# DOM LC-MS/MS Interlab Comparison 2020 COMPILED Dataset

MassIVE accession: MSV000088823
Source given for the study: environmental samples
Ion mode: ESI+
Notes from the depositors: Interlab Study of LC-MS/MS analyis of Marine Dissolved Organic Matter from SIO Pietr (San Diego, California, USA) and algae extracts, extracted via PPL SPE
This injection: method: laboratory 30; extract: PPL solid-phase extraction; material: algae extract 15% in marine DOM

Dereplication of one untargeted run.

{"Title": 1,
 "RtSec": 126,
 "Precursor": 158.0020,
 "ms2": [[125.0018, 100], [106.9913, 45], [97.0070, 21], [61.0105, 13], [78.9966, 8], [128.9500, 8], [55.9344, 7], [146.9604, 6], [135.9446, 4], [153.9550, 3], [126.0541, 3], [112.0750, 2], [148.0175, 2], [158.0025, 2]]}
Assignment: No confident match or formula.

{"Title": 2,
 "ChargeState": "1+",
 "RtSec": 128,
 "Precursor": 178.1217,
 "ms2": [[178.1212, 100, "precursor"], [119.0485, 30, "C8H7O+ loss of C3H9N"], [117.0539, 24], [146.0592, 18], [59.0491, 14, "C3H7O+"], [58.0651, 12, "C3H8N+"], [150.0903, 5, "C9H12NO+ loss of C2H4"], [91.0536, 5, "C7H7+ loss of C4H9NO"], [87.0435, 3], [89.0592, 3], [160.0748, 2], [88.0211, 2], [138.0907, 2, "C8H12NO+ loss of C3H4"], [160.1110, 1, "C11H14N+ loss of H2O"], [136.0751, 1, "C8H10NO+ loss of C3H6"], [161.1059, 1], [146.0350, 1], [119.0695, 1], [162.0762, 1], [132.0799, 1], [71.0488, 1], [103.0384, 1], [166.0851, 1], [120.0515, 1], [59.0729, 1], [105.0693, 1], [133.0636, 1], [161.0680, 1], [150.0537, 1], [119.0846, 1], [120.0802, 1], [133.1004, 1], [160.0382, 1], [147.0631, 1], [137.0590, 1], [85.0279, 1]]}
Assignment: Composition C11H16NO+; not identified further.
Structure candidates for C11H16NO [M]+, most likely first: trimethyl(phenacyl)azanium, C[N+](C)(C)CC(=O)c1ccccc1, p=11% | none of these, p=89%

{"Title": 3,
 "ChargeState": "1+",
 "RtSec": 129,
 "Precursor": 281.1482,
 "ms2": [[281.1479, 100, "precursor"], [263.1370, 19, "C14H19N2O3+ loss of H2O"], [245.1270, 17, "C14H17N2O2+ loss of 2 H2O"], [263.1018, 2], [207.1115, 2, "C11H15N2O2+ loss of C3H6O2"], [150.0539, 2, "C8H8NO2+"], [221.1263, 1, "C12H17N2O2+ loss of C2H4O2"], [182.0792, 1, "C9H12NO3+ loss of C5H9NO"], [124.0750, 1, "C7H10NO+"], [249.1217, 1, "C13H17N2O3+ loss of CH4O"], [249.0852, 1], [237.1216, 1, "C12H17N2O3+ loss of C2H4O"], [221.0908, 1], [122.0704, 1], [235.1065, 1], [207.0751, 1], [264.1218, 1], [263.2103, 1]]}
Assignment: Composition C14H21N2O4+; not identified further.
Structure candidates for C14H20N2O4 [M+H]+, most likely first: NCCCC(NC(Cc1ccccc1)C(=O)O)C(=O)O, p=16% | 2,5-bis(propylamino)terephthalic acid, CCCNc1cc(C(=O)O)c(NCCC)cc1C(=O)O, p=9% | none of these, p=75%
